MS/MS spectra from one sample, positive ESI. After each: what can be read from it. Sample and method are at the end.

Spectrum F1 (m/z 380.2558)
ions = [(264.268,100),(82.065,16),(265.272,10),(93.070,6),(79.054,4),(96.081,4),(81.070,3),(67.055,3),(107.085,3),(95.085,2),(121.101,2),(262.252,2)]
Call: [M+H]+ of SPBP 18:1;O2, C18H38NO5P; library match, given at the level the spectrum supports. RT = 5.6 min.
Annotated peaks: 121.101 C9H13+ | 107.085 C8H11+ | 96.081 C6H10N+ | 95.085 C7H11+ | 93.070 C7H9+ | 82.065 C5H8N+ | 81.070 C6H9+ | 79.054 C6H7+ | 67.055 C5H7+

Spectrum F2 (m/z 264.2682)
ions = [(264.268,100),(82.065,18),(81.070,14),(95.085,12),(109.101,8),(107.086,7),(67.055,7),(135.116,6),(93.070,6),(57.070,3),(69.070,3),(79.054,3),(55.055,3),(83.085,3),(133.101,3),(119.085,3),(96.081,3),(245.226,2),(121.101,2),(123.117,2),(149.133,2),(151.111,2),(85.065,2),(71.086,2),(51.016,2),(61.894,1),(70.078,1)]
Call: The ion is C18H34N+. Confidence 0.96. RT = 5.6 min.
Annotated peaks: 264.268 C18H34N+ precursor | 149.133 C11H17+ | 135.116 C10H15+ | 133.101 C10H13+ | 123.117 C9H15+ | 121.101 C9H13+ | 119.085 C9H11+ | 109.101 C8H13+ | 107.086 C8H11+ | 96.081 C6H10N+ | 95.085 C7H11+ | 93.070 C7H9+ | 83.085 C6H11+ | 82.065 C5H8N+ | 81.070 C6H9+ | 79.054 C6H7+ | 71.086 C5H11+ | 69.070 C5H9+ | 67.055 C5H7+ | 57.070 C4H9+ | 55.055 C4H7+

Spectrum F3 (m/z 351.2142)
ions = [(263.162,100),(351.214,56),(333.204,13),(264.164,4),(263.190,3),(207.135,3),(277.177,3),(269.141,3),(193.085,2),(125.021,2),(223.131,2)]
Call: Ion C18H32NaO5+, likely [M+Na]+ of C18H32O5; structure open. Confidence 0.98. RT = 5.6 min.
Annotated peaks: 351.214 C18H32NaO5+ precursor | 333.204 C18H30NaO4+ (H2O lost) | 263.162 C14H24NaO3+ (C4H8O2 lost)

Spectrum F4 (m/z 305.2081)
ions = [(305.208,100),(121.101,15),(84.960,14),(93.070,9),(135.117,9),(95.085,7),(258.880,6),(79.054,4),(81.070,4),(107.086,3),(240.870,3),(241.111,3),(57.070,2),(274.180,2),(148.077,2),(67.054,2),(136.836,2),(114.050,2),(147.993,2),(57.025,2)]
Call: The ion is C17H30NaO3+. Another ion of the same compound would help confirm this. Confidence 0.96. RT = 5.6 min.
Annotated peaks: 305.208 C17H30NaO3+ precursor | 135.117 C10H15+ | 121.101 C9H13+ | 107.086 C8H11+ | 95.085 C7H11+ | 93.070 C7H9+ | 81.070 C6H9+ | 79.054 C6H7+ | 67.054 C5H7+ | 57.070 C4H9+

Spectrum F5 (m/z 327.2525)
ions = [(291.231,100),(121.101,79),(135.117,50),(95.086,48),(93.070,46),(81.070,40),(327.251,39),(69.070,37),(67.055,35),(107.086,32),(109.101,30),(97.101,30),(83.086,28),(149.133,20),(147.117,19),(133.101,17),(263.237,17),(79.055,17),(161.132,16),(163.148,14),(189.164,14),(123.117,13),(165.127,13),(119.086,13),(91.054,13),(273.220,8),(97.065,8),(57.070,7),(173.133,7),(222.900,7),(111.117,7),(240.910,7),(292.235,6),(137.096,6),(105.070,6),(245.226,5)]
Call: The ion is C19H35O4+. Confidence 1.00. RT = 5.7 min.
Annotated peaks: 327.251 C19H35O4+ precursor | 291.231 C19H31O2+ (2 H2O lost) | 263.237 C18H31O+ (CH2O2 + H2O lost) | 245.226 C18H29+ (CH6O4 lost) | 173.133 C13H17+ | 165.127 C11H17O+ | 163.148 C12H19+ | 161.132 C12H17+ | 149.133 C11H17+ | 147.117 C11H15+ | 137.096 C9H13O+ | 135.117 C10H15+ | 133.101 C10H13+ | 123.117 C9H15+ | 121.101 C9H13+ | 119.086 C9H11+ | 111.117 C8H15+ | 109.101 C8H13+ | 107.086 C8H11+ | 105.070 C8H9+ | 97.101 C7H13+ | 97.065 C6H9O+ | 95.086 C7H11+ | 93.070 C7H9+ | 91.054 C7H7+ | 83.086 C6H11+ | 81.070 C6H9+ | 79.055 C6H7+ | 69.070 C5H9+ | 67.055 C5H7+ | 57.070 C4H9+

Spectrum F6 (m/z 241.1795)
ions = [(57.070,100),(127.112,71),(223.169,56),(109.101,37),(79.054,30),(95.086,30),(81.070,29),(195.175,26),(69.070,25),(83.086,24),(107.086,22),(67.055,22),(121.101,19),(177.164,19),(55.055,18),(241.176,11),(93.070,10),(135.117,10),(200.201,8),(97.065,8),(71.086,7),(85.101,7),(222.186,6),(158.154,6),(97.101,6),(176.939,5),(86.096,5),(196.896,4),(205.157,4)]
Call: Ion C14H25O3+, likely [M+H]+ of C14H24O3; structure open. Confidence 0.77. RT = 5.7 min.
Annotated peaks: 223.169 C14H23O2+ (H2O lost) | 195.175 C13H23O+ (CH2O2 lost) | 177.164 C13H21+ (CH2O2 + H2O lost) | 135.117 C10H15+ | 127.112 C8H15O+ | 121.101 C9H13+ | 109.101 C8H13+ | 107.086 C8H11+ | 97.101 C7H13+ | 97.065 C6H9O+ | 95.086 C7H11+ | 93.070 C7H9+ | 85.101 C6H13+ | 83.086 C6H11+ | 81.070 C6H9+ | 79.054 C6H7+ | 71.086 C5H11+ | 69.070 C5H9+ | 67.055 C5H7+ | 57.070 C4H9+ | 55.055 C4H7+

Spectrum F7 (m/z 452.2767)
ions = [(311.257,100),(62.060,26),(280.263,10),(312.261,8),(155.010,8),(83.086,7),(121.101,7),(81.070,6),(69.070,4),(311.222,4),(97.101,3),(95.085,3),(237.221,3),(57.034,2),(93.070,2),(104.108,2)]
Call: Fragments are those of a lysophosphatidylethanolamine. Mass fits LPE 16:1, C21H42NO7P, as [M+H]+. RT = 5.8 min.
Annotated peaks: 311.257 C19H35O3+ | 280.263 C18H34NO+ | 155.010 C3H8O5P+ | 121.101 C9H13+ | 83.086 C6H11+ | 81.070 C6H9+ | 62.060 C2H8NO+

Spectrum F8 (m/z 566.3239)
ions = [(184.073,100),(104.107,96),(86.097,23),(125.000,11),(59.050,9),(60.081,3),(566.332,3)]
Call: The ion is C28H50NNaO7P+. Likely class: Glycerophospholipids. Confidence 0.98. RT = 5.9 min.
Annotated peaks: 104.107 C5H14NO+ | 86.097 C5H12N+ | 59.050 C3H7O+

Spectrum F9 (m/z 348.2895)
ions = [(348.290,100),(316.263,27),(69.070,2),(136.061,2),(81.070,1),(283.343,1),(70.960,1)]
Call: The ion is C22H38NO2+. Confidence 1.00. RT = 5.9 min.
Annotated peaks: 348.290 C22H38NO2+ precursor | 316.263 C21H34NO+ (CH4O lost) | 81.070 C6H9+ | 69.070 C5H9+

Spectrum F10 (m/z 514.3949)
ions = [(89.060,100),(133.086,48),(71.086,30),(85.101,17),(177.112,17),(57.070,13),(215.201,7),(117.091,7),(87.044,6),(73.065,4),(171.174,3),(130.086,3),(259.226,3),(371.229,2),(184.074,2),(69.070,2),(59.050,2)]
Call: Ion C25H56NO9+, likely [M+NH4]+ of C25H52O9; structure open. Likely class: Organooxygen compounds. Confidence 0.96. RT = 6.0 min.
Annotated peaks: 215.201 C13H27O2+ | 177.112 C8H17O4+ | 133.086 C6H13O3+ | 117.091 C6H13O2+ | 89.060 C4H9O2+ | 87.044 C4H7O2+ | 85.101 C6H13+ | 73.065 C4H9O+ | 71.086 C5H11+ | 57.070 C4H9+
Structure candidates for C25H52O9 [M+NH4]+, most likely first: CCCCCCCCCOCCOCCOCCOCCOCCOCCOCCOCCO: 0.46 | CC(C)CCCCCCOCCOCCOCCOCCOCCOCCOCCOCCO (in silico): 0.03 | other: 0.51

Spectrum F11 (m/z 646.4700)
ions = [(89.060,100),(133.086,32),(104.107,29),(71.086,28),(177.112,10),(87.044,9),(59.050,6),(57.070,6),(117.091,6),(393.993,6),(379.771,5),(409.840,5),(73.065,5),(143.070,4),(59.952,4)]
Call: The ion is C31H68NO12+. Confidence 1.00. RT = 6.0 min.
Annotated peaks: 177.112 C8H17O4+ | 143.070 C7H11O3+ | 133.086 C6H13O3+ | 117.091 C6H13O2+ | 89.060 C4H9O2+ | 87.044 C4H7O2+ | 73.065 C4H9O+ | 71.086 C5H11+ | 59.050 C3H7O+ | 57.070 C4H9+

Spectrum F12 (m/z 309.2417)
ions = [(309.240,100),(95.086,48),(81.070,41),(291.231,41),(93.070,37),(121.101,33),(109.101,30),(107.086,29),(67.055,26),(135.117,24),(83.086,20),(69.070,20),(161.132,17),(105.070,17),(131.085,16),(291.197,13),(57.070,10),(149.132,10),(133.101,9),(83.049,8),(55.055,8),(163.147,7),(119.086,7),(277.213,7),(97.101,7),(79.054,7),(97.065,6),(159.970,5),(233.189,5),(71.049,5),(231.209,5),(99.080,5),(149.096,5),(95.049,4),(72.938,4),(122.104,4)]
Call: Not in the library, but it fragments like FA 18:2;O offset by +12.0000 = +C. (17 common, 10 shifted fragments) Formula C19H32O3, [M+H]+. The formula is firmer than the structure. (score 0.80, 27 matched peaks). RT = 6.0 min.
Annotated peaks: 309.240 C19H33O3+ precursor | 291.231 C19H31O2+ (H2O lost) | 163.147 C12H19+ | 161.132 C12H17+ | 149.132 C11H17+ | 135.117 C10H15+ | 133.101 C10H13+ | 131.085 C10H11+ | 121.101 C9H13+ | 119.086 C9H11+ | 109.101 C8H13+ | 107.086 C8H11+ | 105.070 C8H9+ | 99.080 C6H11O+ | 97.101 C7H13+ | 97.065 C6H9O+ | 95.086 C7H11+ | 95.049 C6H7O+ | 93.070 C7H9+ | 83.086 C6H11+ | 83.049 C5H7O+ | 81.070 C6H9+ | 79.054 C6H7+ | 71.049 C4H7O+ | 69.070 C5H9+ | 67.055 C5H7+ | 57.070 C4H9+ | 55.055 C4H7+

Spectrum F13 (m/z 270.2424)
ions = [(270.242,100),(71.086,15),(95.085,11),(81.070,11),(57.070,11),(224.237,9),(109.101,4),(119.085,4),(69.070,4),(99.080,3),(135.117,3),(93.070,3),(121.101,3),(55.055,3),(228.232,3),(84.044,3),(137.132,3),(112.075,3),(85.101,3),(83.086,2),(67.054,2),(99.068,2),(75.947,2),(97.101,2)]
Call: The ion is C16H32NO2+. Confidence 0.95. RT = 6.1 min.
Annotated peaks: 270.242 C16H32NO2+ precursor | 228.232 C14H30NO+ (C2H2O lost) | 224.237 C15H30N+ (CH2O2 lost) | 137.132 C10H17+ | 135.117 C10H15+ | 121.101 C9H13+ | 119.085 C9H11+ | 112.075 C6H10NO+ | 109.101 C8H13+ | 99.080 C6H11O+ | 97.101 C7H13+ | 95.085 C7H11+ | 93.070 C7H9+ | 85.101 C6H13+ | 84.044 C4H6NO+ | 83.086 C6H11+ | 81.070 C6H9+ | 71.086 C5H11+ | 69.070 C5H9+ | 67.054 C5H7+ | 57.070 C4H9+ | 55.055 C4H7+

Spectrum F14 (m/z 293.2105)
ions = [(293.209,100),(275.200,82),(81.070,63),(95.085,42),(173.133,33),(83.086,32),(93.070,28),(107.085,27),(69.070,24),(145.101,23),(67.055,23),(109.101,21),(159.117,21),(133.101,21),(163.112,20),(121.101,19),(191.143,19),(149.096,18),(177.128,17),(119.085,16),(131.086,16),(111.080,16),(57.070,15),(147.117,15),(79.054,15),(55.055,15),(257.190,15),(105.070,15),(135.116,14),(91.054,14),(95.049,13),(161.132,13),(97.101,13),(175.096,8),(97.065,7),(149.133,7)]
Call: Lipid FA 18:2;O3 (C18H32O5, [M+H-2H2O]+), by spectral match. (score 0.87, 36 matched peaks). RT = 6.2 min.
Annotated peaks: 293.209 C18H29O3+ precursor | 275.200 C18H27O2+ (H2O lost) | 257.190 C18H25O+ (2 H2O lost) | 173.133 C13H17+ | 163.112 C11H15O+ | 161.132 C12H17+ | 159.117 C12H15+ | 149.133 C11H17+ | 149.096 C10H13O+ | 147.117 C11H15+ | 145.101 C11H13+ | 135.116 C10H15+ | 133.101 C10H13+ | 131.086 C10H11+ | 121.101 C9H13+ | 119.085 C9H11+ | 109.101 C8H13+ | 107.085 C8H11+ | 105.070 C8H9+ | 97.101 C7H13+ | 97.065 C6H9O+ | 95.085 C7H11+ | 95.049 C6H7O+ | 93.070 C7H9+ | 91.054 C7H7+ | 83.086 C6H11+ | 81.070 C6H9+ | 79.054 C6H7+ | 69.070 C5H9+ | 67.055 C5H7+ | 55.055 C4H7+

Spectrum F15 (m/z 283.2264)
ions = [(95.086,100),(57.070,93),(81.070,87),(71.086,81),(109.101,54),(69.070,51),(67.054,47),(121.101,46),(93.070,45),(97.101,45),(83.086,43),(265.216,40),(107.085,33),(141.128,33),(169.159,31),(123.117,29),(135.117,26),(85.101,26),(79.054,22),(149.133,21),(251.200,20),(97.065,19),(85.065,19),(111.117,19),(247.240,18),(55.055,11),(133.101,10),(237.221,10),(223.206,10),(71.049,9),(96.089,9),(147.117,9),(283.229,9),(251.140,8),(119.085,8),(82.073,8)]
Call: The ion is C17H31O3+. Confidence 0.99. RT = 6.2 min.
Annotated peaks: 283.229 C17H31O3+ precursor | 265.216 C17H29O2+ (H2O lost) | 251.200 C16H27O2+ (CH4O lost) | 237.221 C16H29O+ (CH2O2 lost) | 223.206 C15H27O+ (C2H4O2 lost) | 169.159 C11H21O+ | 149.133 C11H17+ | 147.117 C11H15+ | 141.128 C9H17O+ | 135.117 C10H15+ | 133.101 C10H13+ | 123.117 C9H15+ | 121.101 C9H13+ | 119.085 C9H11+ | 111.117 C8H15+ | 109.101 C8H13+ | 107.085 C8H11+ | 97.101 C7H13+ | 97.065 C6H9O+ | 95.086 C7H11+ | 93.070 C7H9+ | 85.101 C6H13+ | 85.065 C5H9O+ | 83.086 C6H11+ | 81.070 C6H9+ | 79.054 C6H7+ | 71.086 C5H11+ | 71.049 C4H7O+ | 69.070 C5H9+ | 67.054 C5H7+ | 57.070 C4H9+ | 55.055 C4H7+

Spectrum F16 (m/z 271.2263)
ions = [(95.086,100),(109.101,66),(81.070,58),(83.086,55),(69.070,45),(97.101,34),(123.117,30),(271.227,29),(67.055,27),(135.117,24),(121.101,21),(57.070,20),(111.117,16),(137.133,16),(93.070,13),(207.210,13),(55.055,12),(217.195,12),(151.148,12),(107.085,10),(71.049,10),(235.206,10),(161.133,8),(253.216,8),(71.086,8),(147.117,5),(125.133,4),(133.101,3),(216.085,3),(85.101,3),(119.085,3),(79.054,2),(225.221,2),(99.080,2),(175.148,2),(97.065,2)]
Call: The ion is C16H31O3+. Confidence 1.00. RT = 6.3 min.
Annotated peaks: 271.227 C16H31O3+ precursor | 253.216 C16H29O2+ (H2O lost) | 235.206 C16H27O+ (2 H2O lost) | 217.195 C16H25+ (3 H2O lost) | 207.210 C15H27+ (CH2O2 + H2O lost) | 151.148 C11H19+ | 147.117 C11H15+ | 137.133 C10H17+ | 135.117 C10H15+ | 123.117 C9H15+ | 121.101 C9H13+ | 111.117 C8H15+ | 109.101 C8H13+ | 107.085 C8H11+ | 97.101 C7H13+ | 95.086 C7H11+ | 93.070 C7H9+ | 83.086 C6H11+ | 81.070 C6H9+ | 71.086 C5H11+ | 71.049 C4H7O+ | 69.070 C5H9+ | 67.055 C5H7+ | 57.070 C4H9+ | 55.055 C4H7+

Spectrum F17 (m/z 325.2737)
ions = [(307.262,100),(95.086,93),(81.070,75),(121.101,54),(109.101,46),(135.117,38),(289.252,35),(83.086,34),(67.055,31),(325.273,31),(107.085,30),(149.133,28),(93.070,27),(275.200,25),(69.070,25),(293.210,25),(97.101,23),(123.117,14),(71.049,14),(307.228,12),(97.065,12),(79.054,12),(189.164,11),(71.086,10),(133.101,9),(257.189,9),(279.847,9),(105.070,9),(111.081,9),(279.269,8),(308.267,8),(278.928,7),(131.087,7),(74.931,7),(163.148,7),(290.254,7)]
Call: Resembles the [M+H-H2O]+ spectrum of FA 16:1 (m/z 237.2213); the precursor differs by +C4H8O2. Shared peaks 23, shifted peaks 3. Ion formula C20H37O3+. The formula is firmer than the structure. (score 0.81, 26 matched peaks). RT = 6.3 min.
Annotated peaks: 325.273 C20H37O3+ precursor | 307.262 C20H35O2+ (H2O lost) | 163.148 C12H19+ | 149.133 C11H17+ | 135.117 C10H15+ | 133.101 C10H13+ | 123.117 C9H15+ | 121.101 C9H13+ | 111.081 C7H11O+ | 109.101 C8H13+ | 107.085 C8H11+ | 105.070 C8H9+ | 97.101 C7H13+ | 97.065 C6H9O+ | 95.086 C7H11+ | 93.070 C7H9+ | 83.086 C6H11+ | 81.070 C6H9+ | 79.054 C6H7+ | 71.086 C5H11+ | 71.049 C4H7O+ | 69.070 C5H9+ | 67.055 C5H7+

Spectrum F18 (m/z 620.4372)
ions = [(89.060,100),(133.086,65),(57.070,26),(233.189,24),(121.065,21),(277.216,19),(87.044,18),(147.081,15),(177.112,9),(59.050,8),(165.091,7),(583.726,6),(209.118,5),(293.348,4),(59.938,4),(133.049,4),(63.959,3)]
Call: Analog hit: Nonoxynol-9 | CCCCCCCCCc1ccc(OCCOCCOCCOCCOCCOCCOCCOCCOCCO)cc1 | [M+NH4]+ | delta -14.0157 | -CH2. 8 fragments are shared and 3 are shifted. Likely C32H58O10, observed as [M+NH4]+. Probably one CH2 fewer (demethylated form or lower homolog); the site is not known. Treat the relationship as a lead only. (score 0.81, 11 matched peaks). RT = 6.5 min.
Annotated peaks: 277.216 C18H29O2+ | 233.189 C16H25O+ | 209.118 C12H17O3+ | 177.112 C8H17O4+ | 165.091 C10H13O2+ | 147.081 C10H11O+ | 133.086 C6H13O3+ | 121.065 C8H9O+ | 89.060 C4H9O2+ | 87.044 C4H7O2+ | 57.070 C4H9+

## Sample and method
Organism: Mus musculus
Mass spectrometer: Q Exactive
Extract: methanol-water (4:1)
Method: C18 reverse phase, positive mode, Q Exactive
Strain: C57BL/6N
Material: serum
Treatment: sleep deprivation
Study: ONR Primary - plasma
Tags: sleep, GNPS, plasma, metabolomics
